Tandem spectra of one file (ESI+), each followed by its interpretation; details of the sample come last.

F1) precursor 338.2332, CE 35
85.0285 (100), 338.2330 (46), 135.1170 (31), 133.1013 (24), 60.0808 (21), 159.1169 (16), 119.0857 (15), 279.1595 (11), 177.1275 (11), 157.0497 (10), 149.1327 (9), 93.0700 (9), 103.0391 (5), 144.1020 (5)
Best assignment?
Lipid: CAR 12:3 (C19H31NO4, [M+H]+). tR 440 s.
Fragment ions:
  60.0808: C3H10N+
  85.0285: C4H5O2+
  93.0700: C7H9+
  103.0391: C4H7O3+
  119.0857: C9H11+
  133.1013: C10H13+
  135.1170: C10H15+
  144.1020: C7H14NO2+ loss of C12H18O2
  149.1327: C11H17+ loss of C8H15NO4
  157.0497: C7H9O4+ loss of C12H23N
  159.1169: C12H15+ loss of C7H17NO4
  177.1275: C12H17O+ loss of C7H15NO3
  279.1595: C16H23O4+ loss of C3H9N
  338.2330: C19H32NO4+ (precursor)

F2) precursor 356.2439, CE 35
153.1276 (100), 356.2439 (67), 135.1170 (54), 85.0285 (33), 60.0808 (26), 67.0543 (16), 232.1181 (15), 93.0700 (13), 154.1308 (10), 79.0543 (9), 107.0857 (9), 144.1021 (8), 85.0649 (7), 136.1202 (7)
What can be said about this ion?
Ion C19H34NO5+, likely [M+H]+ of C19H33NO5; structure open. (p = 0.93). tR 438 s.
Fragment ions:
  60.0808: C3H10N+
  67.0543: C5H7+
  79.0543: C6H7+
  85.0285: C4H5O2+
  85.0649: C5H9O+
  93.0700: C7H9+
  107.0857: C8H11+
  135.1170: C10H15+
  144.1021: C7H14NO2+
  153.1276: C10H17O+
  232.1181: C10H18NO5+ loss of C9H16
  356.2439: C19H34NO5+ (precursor)

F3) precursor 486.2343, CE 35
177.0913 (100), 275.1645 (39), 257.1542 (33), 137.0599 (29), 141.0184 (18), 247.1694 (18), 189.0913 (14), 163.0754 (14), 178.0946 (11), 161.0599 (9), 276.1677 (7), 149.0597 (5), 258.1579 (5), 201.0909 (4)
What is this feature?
Ion C23H36NO10+, likely [M+NH4]+ of C23H32O10; structure open. (p = 0.97). tR 437 s.
Fragment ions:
  137.0599: C8H9O2+
  141.0184: C6H5O4+
  149.0597: C9H9O2+
  161.0599: C10H9O2+
  163.0754: C10H11O2+
  177.0913: C11H13O2+
  189.0913: C12H13O2+
  247.1694: C16H23O2+
  257.1542: C17H21O2+
  275.1645: C17H23O3+

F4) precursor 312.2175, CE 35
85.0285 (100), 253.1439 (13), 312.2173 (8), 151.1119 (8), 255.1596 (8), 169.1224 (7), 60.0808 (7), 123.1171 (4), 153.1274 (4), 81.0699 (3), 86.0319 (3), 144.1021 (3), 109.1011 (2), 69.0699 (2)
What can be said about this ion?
CAR 10:2, C17H29NO4, [M+H]+; acylcarnitine by its class-specific fragments. tR 440 s.
Fragment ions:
  60.0808: C3H10N+
  85.0285: C4H5O2+
  123.1171: C9H15+ loss of C8H15NO4
  151.1119: C10H15O+ loss of C7H15NO3
  169.1224: C10H17O2+ loss of C7H13NO2
  253.1439: C14H21O4+ loss of C3H9N
  255.1596: C14H23O4+ loss of C3H7N
  312.2173: C17H30NO4+ (precursor)

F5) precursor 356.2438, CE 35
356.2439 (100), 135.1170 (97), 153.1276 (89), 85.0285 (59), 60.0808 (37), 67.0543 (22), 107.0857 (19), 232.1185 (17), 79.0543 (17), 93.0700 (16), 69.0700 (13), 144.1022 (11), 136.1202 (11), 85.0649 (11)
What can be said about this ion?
Lipid: CAR 12:2;O (C19H33NO5, [M+H]+). The places of the oxygens and of any double bond are not determined. tR 437 s.
Fragment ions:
  60.0808: C3H10N+
  67.0543: C5H7+
  69.0700: C5H9+
  79.0543: C6H7+
  85.0285: C4H5O2+
  85.0649: C5H9O+
  93.0700: C7H9+
  107.0857: C8H11+
  135.1170: C10H15+
  144.1022: C7H14NO2+
  153.1276: C10H17O+
  232.1185: C10H18NO5+ loss of C9H16
  356.2439: C19H34NO5+ (precursor)

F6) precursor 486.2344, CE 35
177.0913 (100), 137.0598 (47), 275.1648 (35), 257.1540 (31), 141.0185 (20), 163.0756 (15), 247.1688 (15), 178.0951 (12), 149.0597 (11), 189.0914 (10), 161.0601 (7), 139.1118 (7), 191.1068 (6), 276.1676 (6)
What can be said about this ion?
Ion C23H36NO10+, likely [M+NH4]+ of C23H32O10; structure open. (p = 0.96). tR 438 s.
Fragment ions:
  137.0598: C8H9O2+
  139.1118: C9H15O+
  141.0185: C6H5O4+
  149.0597: C9H9O2+
  161.0601: C10H9O2+
  163.0756: C10H11O2+
  177.0913: C11H13O2+
  189.0914: C12H13O2+
  191.1068: C12H15O2+
  247.1688: C16H23O2+
  257.1540: C17H21O2+
  275.1648: C17H23O3+

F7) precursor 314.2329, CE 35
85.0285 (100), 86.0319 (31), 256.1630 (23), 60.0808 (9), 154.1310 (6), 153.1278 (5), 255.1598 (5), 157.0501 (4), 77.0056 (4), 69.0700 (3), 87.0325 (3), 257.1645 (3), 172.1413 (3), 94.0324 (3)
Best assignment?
[M+H]+ of CAR 10:1, C17H31NO4 (rule-based lipid annotation). The chain is known only by its carbons and double bonds. tR 440 s.
Fragment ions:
  60.0808: C3H10N+
  85.0285: C4H5O2+
  153.1278: C10H17O+ loss of C7H15NO3
  157.0501: C7H9O4+ loss of C10H23N
  255.1598: C14H23O4+ loss of C3H9N

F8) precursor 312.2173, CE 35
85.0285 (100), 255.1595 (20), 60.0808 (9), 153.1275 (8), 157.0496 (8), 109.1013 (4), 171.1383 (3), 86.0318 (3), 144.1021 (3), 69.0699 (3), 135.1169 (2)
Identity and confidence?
Composition C17H30NO4+; not identified further. Likely class: Fatty Acyls. (p = 1.00). tR 438 s.
Fragment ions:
  60.0808: C3H10N+
  85.0285: C4H5O2+
  153.1275: C10H17O+ loss of C7H13NO3
  157.0496: C7H9O4+ loss of C10H21N
  255.1595: C14H23O4+ loss of C3H7N

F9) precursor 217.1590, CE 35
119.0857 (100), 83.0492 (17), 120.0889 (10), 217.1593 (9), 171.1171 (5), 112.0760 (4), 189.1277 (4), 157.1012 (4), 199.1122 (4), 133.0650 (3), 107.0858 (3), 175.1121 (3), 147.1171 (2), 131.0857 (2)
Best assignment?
Composition C15H21O+; not identified further. Likely class: Prenol lipids. (p = 1.00). tR 437 s.
Fragment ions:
  83.0492: C5H7O+ loss of C10H14
  119.0857: C9H11+ loss of C6H10O
  171.1171: C13H15+ loss of C2H6O
  217.1593: C15H21O+ (precursor)

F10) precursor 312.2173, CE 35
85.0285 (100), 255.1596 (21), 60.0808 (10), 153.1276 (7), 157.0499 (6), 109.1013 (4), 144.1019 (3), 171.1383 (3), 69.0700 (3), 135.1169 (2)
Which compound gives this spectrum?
Composition C17H30NO4+; not identified further. Likely class: Fatty Acyls. (p = 1.00). tR 439 s.
Fragment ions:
  60.0808: C3H10N+
  85.0285: C4H5O2+
  109.1013: C8H13+
  153.1276: C10H17O+ loss of C7H13NO3
  157.0499: C7H9O4+ loss of C10H21N
  255.1596: C14H23O4+ loss of C3H7N

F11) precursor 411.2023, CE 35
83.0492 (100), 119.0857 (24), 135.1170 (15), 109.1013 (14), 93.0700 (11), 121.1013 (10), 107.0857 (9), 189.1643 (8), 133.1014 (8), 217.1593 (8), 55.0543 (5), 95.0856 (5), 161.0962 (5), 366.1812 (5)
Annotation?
Tentative composition C21H31O8+. (p = 0.80). tR 439 s.
Fragment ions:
  55.0543: C4H7+
  83.0492: C5H7O+
  93.0700: C7H9+
  95.0856: C7H11+
  107.0857: C8H11+
  109.1013: C8H13+
  119.0857: C9H11+
  121.1013: C9H13+
  133.1014: C10H13+
  135.1170: C10H15+
  161.0962: C11H13O+
  189.1643: C14H21+
  217.1593: C15H21O+ loss of C6H10O7

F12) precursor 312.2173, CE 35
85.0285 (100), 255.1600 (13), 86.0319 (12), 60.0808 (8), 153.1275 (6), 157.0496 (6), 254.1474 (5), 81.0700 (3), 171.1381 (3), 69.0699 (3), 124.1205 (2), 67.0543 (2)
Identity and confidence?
Lipid: CAR 10:2 (C17H29NO4, [M+H]+). tR 437 s.
Fragment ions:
  60.0808: C3H10N+
  85.0285: C4H5O2+
  153.1275: C10H17O+ loss of C7H13NO3
  157.0496: C7H9O4+ loss of C10H21N
  255.1600: C14H23O4+ loss of C3H7N

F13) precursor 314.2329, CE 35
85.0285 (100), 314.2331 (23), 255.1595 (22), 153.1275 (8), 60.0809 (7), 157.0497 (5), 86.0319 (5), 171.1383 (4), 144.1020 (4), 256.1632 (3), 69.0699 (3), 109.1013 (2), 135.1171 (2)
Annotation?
CAR 10:1, C17H32NO4, [M]+ (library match). Compound class: acylcarnitine. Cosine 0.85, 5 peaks. tR 439 s.
Fragment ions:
  60.0809: C3H10N+
  85.0285: C4H5O2+
  135.1171: C10H15+ loss of C7H17NO4
  153.1275: C10H17O+ loss of C7H15NO3
  255.1595: C14H23O4+ loss of C3H9N
  314.2331: C17H32NO4+ (precursor)

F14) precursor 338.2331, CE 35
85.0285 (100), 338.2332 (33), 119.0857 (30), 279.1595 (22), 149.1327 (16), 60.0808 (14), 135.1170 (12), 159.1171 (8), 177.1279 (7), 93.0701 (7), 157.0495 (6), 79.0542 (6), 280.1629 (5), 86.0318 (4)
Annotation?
CAR 12:3, C19H31NO4, [M+H]+; acylcarnitine by its class-specific fragments. Double-bond position and branching are not determined. tR 439 s.
Fragment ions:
  60.0808: C3H10N+
  79.0542: C6H7+
  85.0285: C4H5O2+
  93.0701: C7H9+
  119.0857: C9H11+
  135.1170: C10H15+
  149.1327: C11H17+ loss of C8H15NO4
  157.0495: C7H9O4+ loss of C12H23N
  159.1171: C12H15+ loss of C7H17NO4
  177.1279: C12H17O+ loss of C7H15NO3
  279.1595: C16H23O4+ loss of C3H9N
  338.2332: C19H32NO4+ (precursor)

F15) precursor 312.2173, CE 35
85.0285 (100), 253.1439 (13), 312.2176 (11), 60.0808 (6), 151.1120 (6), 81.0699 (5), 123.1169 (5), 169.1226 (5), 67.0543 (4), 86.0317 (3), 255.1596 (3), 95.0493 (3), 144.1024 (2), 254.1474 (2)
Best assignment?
CAR 10:2, C17H29NO4, [M+H]+; acylcarnitine by its class-specific fragments. The chain is known only by its carbons and double bonds. tR 438 s.
Fragment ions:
  60.0808: C3H10N+
  81.0699: C6H9+
  85.0285: C4H5O2+
  123.1169: C9H15+ loss of C8H15NO4
  151.1120: C10H15O+ loss of C7H15NO3
  169.1226: C10H17O2+ loss of C7H13NO2
  253.1439: C14H21O4+ loss of C3H9N
  312.2176: C17H30NO4+ (precursor)

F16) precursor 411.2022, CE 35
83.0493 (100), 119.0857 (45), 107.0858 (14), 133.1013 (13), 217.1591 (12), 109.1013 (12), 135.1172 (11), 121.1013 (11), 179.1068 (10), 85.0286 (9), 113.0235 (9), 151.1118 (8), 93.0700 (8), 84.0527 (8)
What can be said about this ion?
Composition C21H31O8+; not identified further. (p = 0.93). tR 438 s.
Fragment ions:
  83.0493: C5H7O+
  85.0286: C4H5O2+
  93.0700: C7H9+
  107.0858: C8H11+
  109.1013: C8H13+
  113.0235: C5H5O3+
  119.0857: C9H11+
  121.1013: C9H13+
  133.1013: C10H13+
  135.1172: C10H15+
  151.1118: C10H15O+
  179.1068: C11H15O2+
  217.1591: C15H21O+ loss of C6H10O7

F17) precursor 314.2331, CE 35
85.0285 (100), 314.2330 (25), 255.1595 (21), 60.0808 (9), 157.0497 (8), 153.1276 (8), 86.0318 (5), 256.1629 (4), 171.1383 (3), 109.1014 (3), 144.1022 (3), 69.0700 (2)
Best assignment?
C17H32NO4, seen as [M]+: CAR 10:1. Compound class: acylcarnitine. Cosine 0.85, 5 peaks. tR 438 s.
Fragment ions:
  60.0808: C3H10N+
  85.0285: C4H5O2+
  153.1276: C10H17O+ loss of C7H15NO3
  255.1595: C14H23O4+ loss of C3H9N
  314.2330: C17H32NO4+ (precursor)

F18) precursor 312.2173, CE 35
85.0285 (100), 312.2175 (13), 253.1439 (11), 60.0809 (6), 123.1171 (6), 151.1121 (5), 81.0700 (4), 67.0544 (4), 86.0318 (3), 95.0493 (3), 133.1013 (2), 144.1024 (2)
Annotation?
Lipid: CAR 10:2 (C17H29NO4, [M+H]+). Double-bond position and branching are not determined. tR 437 s.
Fragment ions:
  60.0809: C3H10N+
  81.0700: C6H9+
  85.0285: C4H5O2+
  123.1171: C9H15+ loss of C8H15NO4
  151.1121: C10H15O+ loss of C7H15NO3
  253.1439: C14H21O4+ loss of C3H9N
  312.2175: C17H30NO4+ (precursor)

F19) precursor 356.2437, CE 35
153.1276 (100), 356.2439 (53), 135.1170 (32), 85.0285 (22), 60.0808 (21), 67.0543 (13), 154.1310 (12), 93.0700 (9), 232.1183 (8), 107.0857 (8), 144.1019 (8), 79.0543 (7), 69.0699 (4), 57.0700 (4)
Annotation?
Tentative composition C19H34NO5+. (p = 0.82). tR 439 s.
Fragment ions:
  57.0700: C4H9+
  60.0808: C3H10N+
  67.0543: C5H7+
  69.0699: C5H9+
  79.0543: C6H7+
  85.0285: C4H5O2+
  93.0700: C7H9+
  107.0857: C8H11+
  135.1170: C10H15+
  144.1019: C7H14NO2+
  153.1276: C10H17O+
  232.1183: C10H18NO5+ loss of C9H16
  356.2439: C19H34NO5+ (precursor)

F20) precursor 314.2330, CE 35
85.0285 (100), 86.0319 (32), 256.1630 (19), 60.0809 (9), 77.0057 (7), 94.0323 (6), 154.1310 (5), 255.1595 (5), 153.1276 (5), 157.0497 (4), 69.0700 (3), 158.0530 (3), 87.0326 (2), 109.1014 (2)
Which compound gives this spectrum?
acylcarnitine; CAR 10:1; C17H31NO4; [M+H]+. tR 439 s.
Fragment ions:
  60.0809: C3H10N+
  85.0285: C4H5O2+
  153.1276: C10H17O+ loss of C7H15NO3
  255.1595: C14H23O4+ loss of C3H9N

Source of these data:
MS platform: Thermo Orbitrap Exploris 480
Run type: pooled QC
Sample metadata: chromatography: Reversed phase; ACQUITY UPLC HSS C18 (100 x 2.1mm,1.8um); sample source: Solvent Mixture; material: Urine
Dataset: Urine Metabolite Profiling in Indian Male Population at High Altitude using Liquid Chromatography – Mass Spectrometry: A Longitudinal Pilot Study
